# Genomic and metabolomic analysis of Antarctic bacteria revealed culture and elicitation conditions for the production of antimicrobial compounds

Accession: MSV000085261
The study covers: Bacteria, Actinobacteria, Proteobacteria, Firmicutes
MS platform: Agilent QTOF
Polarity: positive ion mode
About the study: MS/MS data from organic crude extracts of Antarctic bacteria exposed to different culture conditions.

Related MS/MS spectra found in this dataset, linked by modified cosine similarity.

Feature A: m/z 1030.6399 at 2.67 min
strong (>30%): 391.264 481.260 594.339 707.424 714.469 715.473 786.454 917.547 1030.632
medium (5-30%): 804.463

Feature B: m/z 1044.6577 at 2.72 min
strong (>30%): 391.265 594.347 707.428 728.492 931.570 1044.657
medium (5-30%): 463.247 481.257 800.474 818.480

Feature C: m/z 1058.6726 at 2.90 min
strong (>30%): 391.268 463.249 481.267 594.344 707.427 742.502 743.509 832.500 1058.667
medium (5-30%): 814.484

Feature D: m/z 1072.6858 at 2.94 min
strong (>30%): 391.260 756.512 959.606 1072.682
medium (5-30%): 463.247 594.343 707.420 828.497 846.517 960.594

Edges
B vs A: delta m/z 14.018, +CH2
D vs B: delta m/z 28.028, +C2H4
C vs B: delta m/z 14.015, +CH2

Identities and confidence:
B: Tentative: Surfactin B (C52H91N7O13, [M+Na]+), CC(C)CCCCCCCCC1CC(=O)NC(CCC(=O)O)C(=O)NC(CC(C)C)C(=O)NC(CC(C)C)C(=O)NC(C(C)C)C(=O)NC(CC(=O)O)C(=O)NC(CC(C)C)C(=O)NC(CC(C)C)C(=O)O1, or a close isomer. The spectrum does not place double bonds or branches.
A: B -CH2, so C51H89N7O13 as [M+Na]+; structure inferred from the neighbour only. Suggests one CH2 fewer (demethylated form or lower homolog).
D: analog of B with +C2H4: C54H95N7O13 as [M+Na]+ (level 3). Suggests C2H4 more (chain two carbons longer, or two methyls).
C: Propagated from B (+CH2): C53H93N7O13 as [M+Na]+. Suggests one more CH2 (methylated form or homolog).
